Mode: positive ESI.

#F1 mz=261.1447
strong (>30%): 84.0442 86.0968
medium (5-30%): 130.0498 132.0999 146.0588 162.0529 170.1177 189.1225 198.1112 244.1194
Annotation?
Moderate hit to gamma-Glutamylleucine, C(=O)(O)C(N)CCC(=O)NC(CC(C)C)C(=O)O; C11H20N2O5 as [M+H]+. The formula is firmer than the structure. Retention 82 s.
Peak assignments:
  84.0442 C4H6NO+
  86.0968 C5H12N+
  130.0498 C5H8NO3+
  132.0999 C6H14NO2+
  170.1177 C9H16NO2+ (loss of C2H5NO3)
  198.1112 C10H16NO3+ (loss of CH5NO2)
  244.1194 C11H18NO5+ (loss of NH3)

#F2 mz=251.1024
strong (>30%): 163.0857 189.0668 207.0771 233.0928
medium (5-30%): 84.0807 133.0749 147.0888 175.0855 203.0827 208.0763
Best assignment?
Ion formula C12H15N2O4+; adduct and structure open. (p = 1.00). Retention 154 s.
Peak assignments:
  84.0807 C5H10N+
  133.0749 C8H9N2+
  163.0857 C9H11N2O+ (loss of C3H4O3)
  175.0855 C10H11N2O+ (loss of C2H4O3)
  189.0668 C10H9N2O2+ (loss of C2H6O2)
  203.0827 C11H11N2O2+ (loss of CH4O2)
  207.0771 C10H11N2O3+ (loss of C2H4O)
  233.0928 C12H13N2O3+ (loss of H2O)

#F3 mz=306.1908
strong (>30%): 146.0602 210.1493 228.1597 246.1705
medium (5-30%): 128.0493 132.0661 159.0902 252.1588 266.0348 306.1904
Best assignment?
C14H28NO6+; most likely C14H27NO6 as [M+H]+. No structure assigned. (p = 0.91). Retention 172 s.
Peak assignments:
  128.0493 C9H6N+
  132.0661 C5H10NO3+
  146.0602 C9H8NO+
  210.1493 C12H20NO2+ (loss of C2H8O4)
  228.1597 C12H22NO3+ (loss of C2H6O3)
  246.1705 C12H24NO4+ (loss of C2H4O2)
  252.1588 C14H22NO3+ (loss of 3 H2O)
  306.1904 C14H28NO6+ precursor

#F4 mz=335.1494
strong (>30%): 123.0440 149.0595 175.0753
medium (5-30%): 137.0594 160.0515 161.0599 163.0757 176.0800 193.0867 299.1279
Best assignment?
C18H23O6+; most likely C18H22O6 as [M+H]+. No structure assigned. (p = 0.92). Retention 182 s.
Peak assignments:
  123.0440 C7H7O2+
  137.0594 C8H9O2+
  149.0595 C9H9O2+
  161.0599 C10H9O2+
  163.0757 C10H11O2+
  175.0753 C11H11O2+
  193.0867 C11H13O3+
  299.1279 C18H19O4+ (loss of 2 H2O)

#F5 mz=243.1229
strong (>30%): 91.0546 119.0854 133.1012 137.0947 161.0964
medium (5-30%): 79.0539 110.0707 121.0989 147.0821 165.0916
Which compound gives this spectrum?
C12H19O5+; most likely C12H18O5 as [M+H]+. No structure assigned. (p = 0.93). Retention 195 s.
Peak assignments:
  79.0539 C6H7+
  91.0546 C7H7+
  119.0854 C9H11+
  121.0989 C9H13+
  133.1012 C10H13+
  137.0947 C9H13O+
  161.0964 C11H13O+ (loss of CH6O4)
  165.0916 C10H13O2+ (loss of C2H6O3)

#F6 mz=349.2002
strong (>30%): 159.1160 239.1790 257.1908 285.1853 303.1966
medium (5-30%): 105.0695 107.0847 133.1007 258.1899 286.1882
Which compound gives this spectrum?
Level 3: C20H28O5 | [M+H]+ | Gibberellin A14 or isomer | C=C1CC23CC1CCC2C1(C)CCC(O)C(C)(C(=O)O)C1C3C(=O)O. Retention 260 s.
Peak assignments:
  105.0695 C8H9+
  107.0847 C8H11+
  133.1007 C10H13+
  159.1160 C12H15+
  239.1790 C18H23+
  257.1908 C18H25O+ (loss of C2H4O4)
  285.1853 C19H25O2+ (loss of CH2O2 + H2O)
  303.1966 C19H27O3+ (loss of CH2O2)

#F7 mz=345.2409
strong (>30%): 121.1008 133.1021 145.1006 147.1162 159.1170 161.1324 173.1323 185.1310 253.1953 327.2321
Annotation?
Ion formula C22H33O3+; adduct and structure open. (p = 1.00). Retention 272 s.
Peak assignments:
  121.1008 C9H13+
  133.1021 C10H13+
  145.1006 C11H13+
  147.1162 C11H15+
  159.1170 C12H15+
  161.1324 C12H17+
  173.1323 C13H17+
  185.1310 C14H17+
  253.1953 C19H25+ (loss of C3H8O3)
  327.2321 C22H31O2+ (loss of H2O)
Candidates, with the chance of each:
  Dinorhyocholic acid, CC(C(=O)O)C1CCC2C3C(O)C(O)C4CC(O)CCC4(C)C3CCC12C as [M+H-2H2O]+ (0.17)
  CC1C(=O)OC2CC3C4CCC5CC6OC6CC5(C)C4CCC3(C)C21 as [M+H]+ (0.09)
  CC1C(=O)OC2CC3C4CCC5CC(O)C(O)CC5(C)C4CCC3(C)C21 as [M+H-H2O]+ (0.07)
  CC(C(=O)O)C1CCC2C3CC(=O)C45CC4CCC5(C)C3CCC12C as [M+H]+ (0.04)
  CC1C(=O)OC2CC3C4CCC5CC(=O)CCC5(C)C4CCC3(C)C21 as [M+H]+ (0.04)
  other (0.59)

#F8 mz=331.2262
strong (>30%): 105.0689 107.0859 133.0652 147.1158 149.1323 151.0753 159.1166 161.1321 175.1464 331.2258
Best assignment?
Ion formula C21H31O3+; adduct and structure open. (p = 0.99). Retention 276 s.
Peak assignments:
  105.0689 C8H9+
  107.0859 C8H11+
  133.0652 C9H9O+
  147.1158 C11H15+
  149.1323 C11H17+
  151.0753 C9H11O2+
  159.1166 C12H15+
  161.1321 C12H17+
  175.1464 C13H19+
  331.2258 C21H31O3+ precursor

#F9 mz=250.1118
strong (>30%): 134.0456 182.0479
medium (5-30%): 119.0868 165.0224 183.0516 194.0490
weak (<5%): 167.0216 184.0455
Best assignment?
C11H16N5S+; most likely C11H15N5S as [M+H]+. No structure assigned. (p = 0.96). Retention 278 s.
Peak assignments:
  134.0456 C5H4N5+
  165.0224 C6H5N4S+ (loss of C5H11N)
  182.0479 C6H8N5S+ (loss of C5H8)
  194.0490 C7H8N5S+ (loss of C4H8)
Candidates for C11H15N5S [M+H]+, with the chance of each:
  N-(3-methylbut-2-enyl)-2-methylsulfanyl-7H-purin-6-amine, CSc1nc(NCC=C(C)C)c2[nH]cnc2n1 (0.34)
  other (0.66)

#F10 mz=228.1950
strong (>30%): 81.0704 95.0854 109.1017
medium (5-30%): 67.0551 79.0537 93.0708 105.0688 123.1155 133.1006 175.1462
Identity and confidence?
Ion formula C13H26NO2+; adduct and structure open. (p = 1.00). Retention 307 s.
Peak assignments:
  67.0551 C5H7+
  79.0537 C6H7+
  81.0704 C6H9+
  93.0708 C7H9+
  95.0854 C7H11+
  105.0688 C8H9+
  109.1017 C8H13+
  123.1155 C9H15+
  133.1006 C10H13+ (loss of C3H13NO2)
  175.1462 C13H19+ (loss of 2 H2O + NH3)

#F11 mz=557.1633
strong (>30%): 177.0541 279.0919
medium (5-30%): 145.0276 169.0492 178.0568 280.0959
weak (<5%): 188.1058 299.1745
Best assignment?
Ion formula C28H29O12+; adduct and structure open. (p = 0.91). Retention 311 s.
Peak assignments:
  145.0276 C9H5O2+
  169.0492 C8H9O4+
  177.0541 C10H9O3+
  299.1745 C23H23+

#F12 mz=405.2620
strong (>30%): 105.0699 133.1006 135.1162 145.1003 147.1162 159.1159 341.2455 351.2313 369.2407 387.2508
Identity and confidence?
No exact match. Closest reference: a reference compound, CC(CCC(=O)O)C1CCC2C3CC(=O)C4CC(=O)CCC4(C)C3CCC12C ([M+H]+ 389.2686), shifted by +15.9949 (+O). That gives C24H36O5 ([M+H]+). The scaffold is a hypothesis. Retention 313 s.
Peak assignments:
  105.0699 C8H9+
  133.1006 C10H13+
  135.1162 C10H15+
  145.1003 C11H13+
  147.1162 C11H15+
  159.1159 C12H15+
  351.2313 C24H31O2+ (loss of 3 H2O)
  369.2407 C24H33O3+ (loss of 2 H2O)
  387.2508 C24H35O4+ (loss of H2O)

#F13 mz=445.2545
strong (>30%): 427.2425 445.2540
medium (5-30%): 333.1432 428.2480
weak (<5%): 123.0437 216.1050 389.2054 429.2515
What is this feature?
C24H38NaO6+; most likely C24H38O6 as [M+Na]+. No structure assigned. (p = 0.91). Retention 314 s.
Peak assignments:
  123.0437 C7H7O2+
  427.2425 C24H36NaO5+ (loss of H2O)
  445.2540 C24H38NaO6+ precursor

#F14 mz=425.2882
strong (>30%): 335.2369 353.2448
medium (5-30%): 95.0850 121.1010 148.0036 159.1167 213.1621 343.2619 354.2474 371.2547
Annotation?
Ion formula C24H41O6+; adduct and structure open. (p = 1.00). Retention 326 s.
Peak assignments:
  95.0850 C7H11+
  121.1010 C9H13+
  159.1167 C12H15+
  213.1621 C16H21+
  335.2369 C24H31O+ (loss of H10O5)
  343.2619 C23H35O2+ (loss of CH6O4)
  353.2448 C24H33O2+ (loss of H8O4)
  371.2547 C24H35O3+ (loss of 3 H2O)

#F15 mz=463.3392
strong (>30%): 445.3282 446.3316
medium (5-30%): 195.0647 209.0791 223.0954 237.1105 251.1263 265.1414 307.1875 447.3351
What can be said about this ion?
Tentative composition C28H47O5+. (p = 0.65). Retention 376 s.
Peak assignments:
  195.0647 C10H11O4+
  209.0791 C11H13O4+
  223.0954 C12H15O4+
  237.1105 C13H17O4+
  251.1263 C14H19O4+
  265.1414 C15H21O4+
  307.1875 C18H27O4+
  445.3282 C28H45O4+ (loss of H2O)

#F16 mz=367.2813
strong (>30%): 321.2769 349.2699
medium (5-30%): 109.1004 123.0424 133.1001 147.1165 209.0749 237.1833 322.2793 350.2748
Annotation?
C22H39O4+; most likely C22H38O4 as [M+H]+. No structure assigned. (p = 0.92). Retention 422 s.
Peak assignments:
  109.1004 C8H13+
  123.0424 C7H7O2+
  133.1001 C10H13+
  147.1165 C11H15+
  237.1833 C15H25O2+
  321.2769 C21H37O2+ (loss of CH2O2)
  349.2699 C22H37O3+ (loss of H2O)

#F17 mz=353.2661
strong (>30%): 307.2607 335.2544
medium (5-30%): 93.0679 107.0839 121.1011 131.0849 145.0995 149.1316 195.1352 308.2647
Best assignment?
C21H37O4+; most likely C21H36O4 as [M+H]+. No structure assigned. (p = 0.93). Retention 429 s.
Peak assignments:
  93.0679 C7H9+
  107.0839 C8H11+
  121.1011 C9H13+
  131.0849 C10H11+
  145.0995 C11H13+
  149.1316 C11H17+
  195.1352 C12H19O2+
  307.2607 C20H35O2+ (loss of CH2O2)
  335.2544 C21H35O3+ (loss of H2O)

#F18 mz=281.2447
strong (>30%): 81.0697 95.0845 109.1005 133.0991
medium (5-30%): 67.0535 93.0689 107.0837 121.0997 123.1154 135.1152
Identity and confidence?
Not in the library, but it fragments like FA 20:2 offset by -28.0313 = -C2H4. Likely C18H32O2, observed as [M+H]+. Reads as C2H4 fewer (chain two carbons shorter). The formula is firmer than the structure. Retention 458 s.
Peak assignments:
  67.0535 C5H7+
  81.0697 C6H9+
  93.0689 C7H9+
  95.0845 C7H11+
  107.0837 C8H11+
  109.1005 C8H13+
  121.0997 C9H13+
  123.1154 C9H15+
  133.0991 C10H13+
  135.1152 C10H15+

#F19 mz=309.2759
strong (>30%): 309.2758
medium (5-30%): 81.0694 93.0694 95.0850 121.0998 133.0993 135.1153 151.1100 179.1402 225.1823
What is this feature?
Tentative composition C20H37O2+. (p = 0.80). Retention 458 s.
Peak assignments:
  81.0694 C6H9+
  93.0694 C7H9+
  95.0850 C7H11+
  121.0998 C9H13+
  133.0993 C10H13+
  135.1153 C10H15+
  151.1100 C10H15O+
  179.1402 C12H19O+
  225.1823 C14H25O2+ (loss of C6H12)
  309.2758 C20H37O2+ precursor

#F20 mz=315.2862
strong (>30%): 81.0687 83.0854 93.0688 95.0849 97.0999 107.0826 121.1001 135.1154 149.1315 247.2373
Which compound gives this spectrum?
C19H39O3+; most likely C19H38O3 as [M+H]+. No structure assigned. Class: Fatty Acyls. (p = 0.97). Retention 487 s.
Peak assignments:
  81.0687 C6H9+
  83.0854 C6H11+
  93.0688 C7H9+
  95.0849 C7H11+
  97.0999 C7H13+
  121.1001 C9H13+
  135.1154 C10H15+
  149.1315 C11H17+

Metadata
Species: Mus musculus
Instrument: maXis
Preparation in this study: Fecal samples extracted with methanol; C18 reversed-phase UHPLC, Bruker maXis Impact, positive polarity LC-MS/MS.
Run details: method: C18 RP-UHPLC, positive mode, maXis Impact; extract: methanol; material: feces
Data set: SEED Mouse Fecal
Tags: mouse, fecal, SEED
